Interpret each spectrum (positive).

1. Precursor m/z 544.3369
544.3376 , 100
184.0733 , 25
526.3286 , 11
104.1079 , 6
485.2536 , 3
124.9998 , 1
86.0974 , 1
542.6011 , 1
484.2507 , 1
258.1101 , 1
Fragments are those of a lysophosphatidylcholine. Mass fits LPC 20:4, C28H50NO7P, as [M+H]+. The chain is known only by its carbons and double bonds. Eluted at 85 s.
Annotated peaks: m/z 86.0974 C5H12N+ | m/z 104.1079 C5H14NO+ | m/z 124.9998 C2H6O4P+ | m/z 184.0733 C5H15NO4P+ | m/z 526.3286 C28H49NO6P+ (H2O lost) | m/z 544.3376 C28H51NO7P+ (precursor)

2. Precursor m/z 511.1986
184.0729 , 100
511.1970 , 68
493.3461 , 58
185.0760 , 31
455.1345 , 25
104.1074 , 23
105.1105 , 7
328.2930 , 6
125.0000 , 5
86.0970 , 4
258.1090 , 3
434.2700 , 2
Unassigned. Eluted at 124 s.

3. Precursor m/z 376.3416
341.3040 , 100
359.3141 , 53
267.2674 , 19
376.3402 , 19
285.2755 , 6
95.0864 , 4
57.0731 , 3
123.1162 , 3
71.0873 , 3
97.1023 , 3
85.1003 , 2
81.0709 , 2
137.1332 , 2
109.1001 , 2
C21H46NO4+; most likely C21H42O4 as [M+NH4]+. No structure assigned. Likely class: Glycerolipids. Eluted at 222 s.
Annotated peaks: m/z 95.0864 C7H11+ | m/z 267.2674 C18H35O+ | m/z 341.3040 C21H41O3+ (H2O + NH3 lost) | m/z 359.3141 C21H43O4+ (NH3 lost) | m/z 376.3402 C21H46NO4+ (precursor)

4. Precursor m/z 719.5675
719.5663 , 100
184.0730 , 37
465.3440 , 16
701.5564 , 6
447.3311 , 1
C39H80N2O7P+; most likely C39H79N2O7P as [M+H]+. No structure assigned. Eluted at 295 s.
Annotated peaks: m/z 184.0730 C5H15NO4P+ | m/z 465.3440 C23H50N2O5P+ | m/z 701.5564 C39H78N2O6P+ (H2O lost) | m/z 719.5663 C39H80N2O7P+ (precursor)

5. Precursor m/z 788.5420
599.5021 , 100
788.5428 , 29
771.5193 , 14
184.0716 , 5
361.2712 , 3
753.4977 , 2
phosphatidylglycerol (or its isomer BMP); PG 36:4; C42H75O10P; [M+NH4]+. Eluted at 305 s.
Annotated peaks: m/z 599.5021 C39H67O4+ | m/z 771.5193 C42H76O10P+ (NH3 lost) | m/z 788.5428 C42H79NO10P+ (precursor)

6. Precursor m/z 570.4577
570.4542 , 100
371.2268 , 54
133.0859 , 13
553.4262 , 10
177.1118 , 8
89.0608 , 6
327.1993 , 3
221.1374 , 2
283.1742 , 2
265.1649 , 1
C29H64NO9+; most likely C29H60O9 as [M+NH4]+. No structure assigned. Eluted at 115 s.
Annotated peaks: m/z 133.0859 C6H13O3+ | m/z 177.1118 C8H17O4+ | m/z 221.1374 C10H21O5+ | m/z 327.1993 C14H31O8+ | m/z 371.2268 C16H35O9+ | m/z 570.4542 C29H64NO9+ (precursor)
Possible structures for C29H60O9 [M+NH4]+ (probability): CCCCCCCCCCCC(C)OCCOCCOCCOCCOCCOCCOCCOCCO 0.23 | CCCCCCCCCCCCCOCCOCCOCCOCCOCCOCCOCCOCCO 0.06 | CCCCCCC(CCCCCC)OCCOCCOCCOCCOCCOCCOCCOCCO (in silico) 0.03 | something else 0.68

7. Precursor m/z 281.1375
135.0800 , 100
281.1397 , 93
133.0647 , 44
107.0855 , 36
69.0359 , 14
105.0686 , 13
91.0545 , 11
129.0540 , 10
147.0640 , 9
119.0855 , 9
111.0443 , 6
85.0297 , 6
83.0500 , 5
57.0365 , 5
Composition C15H21O5+; not identified further. Eluted at 42 s.
Annotated peaks: m/z 83.0500 C5H7O+ | m/z 91.0545 C7H7+ | m/z 107.0855 C8H11+ | m/z 111.0443 C6H7O2+ | m/z 119.0855 C9H11+ | m/z 129.0540 C6H9O3+ | m/z 133.0647 C9H9O+ | m/z 135.0800 C9H11O+ | m/z 281.1397 C15H21O5+ (precursor)

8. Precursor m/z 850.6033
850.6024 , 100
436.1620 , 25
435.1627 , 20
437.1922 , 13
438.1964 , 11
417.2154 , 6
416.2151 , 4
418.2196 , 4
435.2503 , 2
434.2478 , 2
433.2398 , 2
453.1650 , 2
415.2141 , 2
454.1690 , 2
Not annotated. Eluted at 49 s.

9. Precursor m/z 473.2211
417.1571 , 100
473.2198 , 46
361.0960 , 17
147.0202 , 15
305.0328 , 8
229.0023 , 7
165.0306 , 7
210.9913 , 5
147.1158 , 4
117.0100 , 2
Not annotated. Eluted at 271 s.

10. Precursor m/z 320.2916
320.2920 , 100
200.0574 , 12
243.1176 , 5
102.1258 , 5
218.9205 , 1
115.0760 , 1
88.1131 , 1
Unassigned. Eluted at 221 s.

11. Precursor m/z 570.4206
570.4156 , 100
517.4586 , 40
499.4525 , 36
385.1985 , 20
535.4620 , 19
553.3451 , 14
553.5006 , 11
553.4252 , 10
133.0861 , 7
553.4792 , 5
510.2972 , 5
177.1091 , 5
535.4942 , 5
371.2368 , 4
Not annotated. Eluted at 176 s.

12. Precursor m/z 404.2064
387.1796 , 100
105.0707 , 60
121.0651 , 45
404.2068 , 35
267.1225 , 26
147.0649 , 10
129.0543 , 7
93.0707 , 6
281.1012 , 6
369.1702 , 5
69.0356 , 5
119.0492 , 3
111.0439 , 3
C22H30NO6+; most likely C22H26O6 as [M+NH4]+. No structure assigned. Eluted at 30 s.
Annotated peaks: m/z 93.0707 C7H9+ | m/z 105.0707 C8H9+ | m/z 121.0651 C8H9O+ | m/z 129.0543 C6H9O3+ | m/z 147.0649 C6H11O4+ | m/z 267.1225 C14H19O5+ | m/z 281.1012 C14H17O6+ | m/z 369.1702 C22H25O5+ (H2O + NH3 lost) | m/z 387.1796 C22H27O6+ (NH3 lost) | m/z 404.2068 C22H30NO6+ (precursor)
Possible structures for C22H26O6 [M+NH4]+ (probability): Cc1ccc(C2OC3COC(c4ccc(C)cc4)OC3C(C(O)CO)O2)cc1 0.47 | Cc1cccc(C2OC3COC(c4cccc(C)c4)OC3C(C(O)CO)O2)c1 0.06 | Cc1ccccc1C1OC2COC(c3ccccc3C)OC2C(C(O)CO)O1 0.05 | Cc1ccc(C2OCC(C3OC(c4ccc(C)cc4)OC3C(O)CO)O2)cc1 0.04 | something else 0.38

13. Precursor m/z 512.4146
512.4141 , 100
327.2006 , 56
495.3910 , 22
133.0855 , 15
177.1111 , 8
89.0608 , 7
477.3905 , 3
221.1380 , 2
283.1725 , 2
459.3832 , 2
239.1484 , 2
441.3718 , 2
C26H58NO8+; most likely C26H54O8 as [M+NH4]+. No structure assigned. Likely class: Organooxygen compounds. Eluted at 97 s.
Annotated peaks: m/z 133.0855 C6H13O3+ | m/z 177.1111 C8H17O4+ | m/z 221.1380 C10H21O5+ | m/z 327.2006 C14H31O8+ | m/z 495.3910 C26H55O8+ (NH3 lost) | m/z 512.4141 C26H58NO8+ (precursor)
Possible structures for C26H54O8 [M+NH4]+ (probability): Dodecylheptaglycol, CCCCCCCCCCCCOCCOCCOCCOCCOCCOCCOCCO 0.14 | CCCCCCCCCCC(C)OCCOCCOCCOCCOCCOCCOCCO (in silico) 0.07 | CCCCCCCC(CCCC)OCCOCCOCCOCCOCCOCCOCCO 0.06 | something else 0.73

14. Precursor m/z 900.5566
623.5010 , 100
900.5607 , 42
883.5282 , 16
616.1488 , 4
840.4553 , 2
Lipid: PI 38:6 (C47H79O13P, [M+NH4]+). Eluted at 307 s.
Annotated peaks: m/z 883.5282 C47H80O13P+ (NH3 lost) | m/z 900.5607 C47H83NO13P+ (precursor)

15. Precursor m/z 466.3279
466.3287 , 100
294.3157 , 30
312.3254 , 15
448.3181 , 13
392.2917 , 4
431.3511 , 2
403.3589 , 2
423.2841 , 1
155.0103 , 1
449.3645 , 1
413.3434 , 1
C23H49NO6P+; most likely C23H48NO6P as [M+H]+. No structure assigned. Likely class: Glycerophospholipids. Eluted at 171 s.
Annotated peaks: m/z 294.3157 C20H40N+ | m/z 312.3254 C20H42NO+ | m/z 392.2917 C20H43NO4P+ (C3H6O2 lost) | m/z 448.3181 C23H47NO5P+ (H2O lost) | m/z 466.3287 C23H49NO6P+ (precursor)

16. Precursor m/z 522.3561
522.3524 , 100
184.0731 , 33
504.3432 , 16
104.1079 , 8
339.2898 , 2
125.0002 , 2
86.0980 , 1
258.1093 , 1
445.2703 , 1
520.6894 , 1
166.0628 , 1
Fragments are those of a lysophosphatidylcholine. Mass fits LPC 18:1, C26H52NO7P, as [M+H]+. Eluted at 114 s.
Annotated peaks: m/z 104.1079 C5H14NO+ | m/z 125.0002 C2H6O4P+ | m/z 184.0731 C5H15NO4P+ | m/z 339.2898 C21H39O3+ | m/z 504.3432 C26H51NO6P+ (H2O lost) | m/z 522.3524 C26H53NO7P+ (precursor)

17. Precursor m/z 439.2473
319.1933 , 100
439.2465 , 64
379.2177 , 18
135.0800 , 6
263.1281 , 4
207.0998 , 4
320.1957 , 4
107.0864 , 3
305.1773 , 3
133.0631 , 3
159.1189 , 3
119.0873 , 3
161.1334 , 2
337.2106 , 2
Unassigned. Eluted at 114 s.

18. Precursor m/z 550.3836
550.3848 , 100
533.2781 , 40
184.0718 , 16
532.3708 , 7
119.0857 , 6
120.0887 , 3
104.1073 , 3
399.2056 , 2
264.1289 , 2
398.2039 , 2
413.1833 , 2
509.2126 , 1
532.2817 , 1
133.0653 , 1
Lipid: LPC 20:1 (C28H56NO7P, [M+H]+). Eluted at 157 s.
Annotated peaks: m/z 104.1073 C5H14NO+ | m/z 119.0857 C9H11+ | m/z 184.0718 C9H12O4+• | m/z 550.3848 C28H57NO7P+ (precursor)

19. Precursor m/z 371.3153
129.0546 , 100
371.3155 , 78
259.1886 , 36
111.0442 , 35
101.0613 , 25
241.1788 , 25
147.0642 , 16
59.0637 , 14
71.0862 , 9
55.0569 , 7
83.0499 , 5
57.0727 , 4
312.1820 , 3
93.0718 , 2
Putatively Di(2-ethylhexyl) adipate (C22H42O4, [M+H]+): CCCCC(CC)COC(=O)CCCCC(=O)OCC(CC)CCCC. Eluted at 249 s.
Annotated peaks: m/z 71.0862 C5H11+ | m/z 83.0499 C5H7O+ | m/z 111.0442 C6H7O2+ | m/z 129.0546 C6H9O3+ | m/z 147.0642 C6H11O4+ | m/z 241.1788 C14H25O3+ (piece *C(=O)CCCCC(=O)OCC(CC)CCCC) | m/z 371.3155 C22H43O4+ (precursor)

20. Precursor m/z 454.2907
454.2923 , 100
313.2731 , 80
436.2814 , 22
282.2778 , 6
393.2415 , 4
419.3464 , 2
Level 3: LPE 16:0 | C21H44NO7P | [M+H]+. Eluted at 99 s.
Annotated peaks: m/z 282.2778 C18H36NO+ | m/z 313.2731 C19H37O3+ | m/z 393.2415 C19H38O6P+ (C2H7NO lost) | m/z 436.2814 C21H43NO6P+ (H2O lost) | m/z 454.2923 C21H45NO7P+ (precursor)

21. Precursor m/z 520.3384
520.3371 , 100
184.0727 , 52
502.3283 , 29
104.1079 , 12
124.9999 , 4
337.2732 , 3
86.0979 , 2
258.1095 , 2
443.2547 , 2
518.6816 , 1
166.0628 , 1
LPC 18:2, C26H50NO7P, [M+H]+; lysophosphatidylcholine by its class-specific fragments. Eluted at 81 s.
Annotated peaks: m/z 104.1079 C5H14NO+ | m/z 124.9999 C2H6O4P+ | m/z 184.0727 C5H15NO4P+ | m/z 337.2732 C21H37O3+ | m/z 502.3283 C26H49NO6P+ (H2O lost) | m/z 520.3371 C26H51NO7P+ (precursor)

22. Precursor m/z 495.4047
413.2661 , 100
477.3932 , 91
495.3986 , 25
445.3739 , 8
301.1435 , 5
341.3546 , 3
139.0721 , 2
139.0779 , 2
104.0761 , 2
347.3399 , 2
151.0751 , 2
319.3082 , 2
No annotation. Eluted at 238 s.

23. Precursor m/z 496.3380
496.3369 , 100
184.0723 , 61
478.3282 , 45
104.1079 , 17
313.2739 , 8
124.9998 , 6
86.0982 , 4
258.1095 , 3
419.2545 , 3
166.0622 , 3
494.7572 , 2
LPC 16:0, C24H50NO7P, [M+H]+; lysophosphatidylcholine by its class-specific fragments. Eluted at 99 s.
Annotated peaks: m/z 104.1079 C5H14NO+ | m/z 124.9998 C2H6O4P+ | m/z 166.0622 C5H13NO3P+ | m/z 184.0723 C5H15NO4P+ | m/z 258.1095 C8H21NO6P+ | m/z 313.2739 C19H37O3+ | m/z 419.2545 C21H40O6P+ (C3H11NO lost) | m/z 478.3282 C24H49NO6P+ (H2O lost) | m/z 496.3369 C24H51NO7P+ (precursor)

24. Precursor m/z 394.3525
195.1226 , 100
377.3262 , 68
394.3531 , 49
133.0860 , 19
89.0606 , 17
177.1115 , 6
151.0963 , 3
C21H48NO5+; most likely C21H44O5 as [M+NH4]+. No structure assigned. Eluted at 127 s.
Annotated peaks: m/z 195.1226 C8H19O5+ | m/z 377.3262 C21H45O5+ (NH3 lost) | m/z 394.3531 C21H48NO5+ (precursor)
Possible structures for C21H44O5 [M+NH4]+ (probability): 2-[2-[2-(2-tridecoxyethoxy)ethoxy]ethoxy]ethanol, CCCCCCCCCCCCCOCCOCCOCCOCCO 0.26 | 2-[2-[2-[2-(11-methyldodecoxy)ethoxy]ethoxy]ethoxy]ethanol, CC(C)CCCCCCCCCCOCCOCCOCCOCCO 0.03 | something else 0.71

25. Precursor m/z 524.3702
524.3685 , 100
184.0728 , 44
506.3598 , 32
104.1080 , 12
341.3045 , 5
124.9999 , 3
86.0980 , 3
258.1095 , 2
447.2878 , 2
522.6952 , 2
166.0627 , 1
[M+H]+ of LPC 18:0, C26H54NO7P (rule-based lipid annotation). Branching and the place of the chain on the backbone are not determined. Eluted at 146 s.
Annotated peaks: m/z 124.9999 C2H6O4P+ | m/z 184.0728 C5H15NO4P+ | m/z 258.1095 C8H21NO6P+ | m/z 341.3045 C21H41O3+ | m/z 447.2878 C23H44O6P+ (C3H11NO lost) | m/z 506.3598 C26H53NO6P+ (H2O lost) | m/z 524.3685 C26H55NO7P+ (precursor)

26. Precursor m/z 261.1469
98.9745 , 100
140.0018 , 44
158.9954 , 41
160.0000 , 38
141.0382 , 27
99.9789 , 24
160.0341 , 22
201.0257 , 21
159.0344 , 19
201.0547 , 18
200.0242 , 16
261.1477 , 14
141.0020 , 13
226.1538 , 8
No annotation. Eluted at 206 s.

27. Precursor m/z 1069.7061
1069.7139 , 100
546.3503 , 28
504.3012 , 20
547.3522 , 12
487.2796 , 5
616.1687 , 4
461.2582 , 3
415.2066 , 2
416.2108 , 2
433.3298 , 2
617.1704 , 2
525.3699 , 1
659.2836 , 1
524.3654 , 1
Not annotated. Eluted at 151 s.

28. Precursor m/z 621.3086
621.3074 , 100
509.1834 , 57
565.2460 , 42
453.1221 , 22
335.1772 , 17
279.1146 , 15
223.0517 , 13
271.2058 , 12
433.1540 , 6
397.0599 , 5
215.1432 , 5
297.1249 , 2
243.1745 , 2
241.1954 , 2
C33H51O7P2+; most likely C33H50O7P2 as [M+H]+. No structure assigned. Likely class: Benzene and substituted derivatives. Eluted at 278 s.
Annotated peaks: m/z 215.1432 C15H19O+ | m/z 223.0517 C11H12O3P+ | m/z 271.2058 C19H27O+ | m/z 279.1146 C15H20O3P+ | m/z 297.1249 C15H22O4P+ | m/z 397.0599 C17H19O7P2+ | m/z 433.1540 C19H31O7P2+ | m/z 453.1221 C21H27O7P2+ | m/z 509.1834 C25H35O7P2+ | m/z 565.2460 C29H43O7P2+ (C4H8 lost) | m/z 621.3074 C33H51O7P2+ (precursor)
Possible structures for C33H50O7P2 [M+H]+ (probability): CC(C)(C)c1ccc(OP2OCC3(CO2)COP(=O)(Oc2ccc(C(C)(C)C)cc2C(C)(C)C)OC3)c(C(C)(C)C)c1 0.30 | CC(C)(C)c1ccc(OP2(=O)OCC3(CO2)COP(=O)(c2ccc(C(C)(C)C)cc2C(C)(C)C)OC3)c(C(C)(C)C)c1 (in silico) 0.04 | something else 0.66

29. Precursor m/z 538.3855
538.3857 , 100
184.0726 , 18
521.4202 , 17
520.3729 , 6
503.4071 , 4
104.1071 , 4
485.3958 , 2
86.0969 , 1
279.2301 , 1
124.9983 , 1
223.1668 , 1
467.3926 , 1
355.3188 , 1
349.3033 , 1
lysophosphatidylcholine; LPC 19:0; C27H56NO7P; [M+H]+. Eluted at 178 s.
Annotated peaks: m/z 86.0969 C5H12N+ | m/z 104.1071 C5H14NO+ | m/z 184.0726 C5H15NO4P+ | m/z 279.2301 C18H31O2+ | m/z 355.3188 C22H43O3+ | m/z 520.3729 C27H55NO6P+ (H2O lost) | m/z 538.3857 C27H57NO7P+ (precursor)

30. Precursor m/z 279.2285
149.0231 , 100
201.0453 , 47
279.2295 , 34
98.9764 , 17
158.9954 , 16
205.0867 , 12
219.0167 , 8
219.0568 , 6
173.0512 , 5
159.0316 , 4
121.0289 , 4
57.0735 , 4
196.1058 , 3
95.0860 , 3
Unassigned. Eluted at 132 s.

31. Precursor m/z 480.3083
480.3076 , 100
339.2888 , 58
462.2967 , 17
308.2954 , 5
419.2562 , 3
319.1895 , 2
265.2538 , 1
Lipid: LPE 18:1 (C23H46NO7P, [M+H]+). Double-bond position and branching are not determined. Eluted at 110 s.
Annotated peaks: m/z 308.2954 C20H38NO+ | m/z 339.2888 C21H39O3+ | m/z 419.2562 C21H40O6P+ (C2H7NO lost) | m/z 462.2967 C23H45NO6P+ (H2O lost) | m/z 480.3076 C23H47NO7P+ (precursor)

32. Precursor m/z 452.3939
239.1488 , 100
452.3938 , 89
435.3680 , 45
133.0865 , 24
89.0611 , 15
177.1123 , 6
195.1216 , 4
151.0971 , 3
C24H54NO6+; most likely C24H50O6 as [M+NH4]+. No structure assigned. Likely class: Organooxygen compounds. Eluted at 150 s.
Annotated peaks: m/z 239.1488 C10H23O6+ | m/z 435.3680 C24H51O6+ (NH3 lost) | m/z 452.3938 C24H54NO6+ (precursor)
Possible structures for C24H50O6 [M+NH4]+ (probability): CCCCCCCCCCCCCCOCCOCCOCCOCCOCCO 0.43 | CCCCCCCCCCCCC(C)OCCOCCOCCOCCOCCO (in silico) 0.05 | something else 0.52

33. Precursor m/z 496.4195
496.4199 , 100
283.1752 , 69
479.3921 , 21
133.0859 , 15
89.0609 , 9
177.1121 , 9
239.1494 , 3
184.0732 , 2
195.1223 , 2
C26H58NO7+; most likely C26H54O7 as [M+NH4]+. No structure assigned. Eluted at 145 s.
Annotated peaks: m/z 283.1752 C12H27O7+ | m/z 479.3921 C26H55O7+ (NH3 lost) | m/z 496.4199 C26H58NO7+ (precursor)
Possible structures for C26H54O7 [M+NH4]+ (probability): 3,6,9,12,15,18-Hexaoxadotriacontan-1-ol, CCCCCCCCCCCCCCOCCOCCOCCOCCOCCOCCO 0.30 | CCCCCCCCCCCCC(C)OCCOCCOCCOCCOCCOCCO (in silico) 0.07 | something else 0.63

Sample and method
Run type: pooled QC
Method: positive mode
Title: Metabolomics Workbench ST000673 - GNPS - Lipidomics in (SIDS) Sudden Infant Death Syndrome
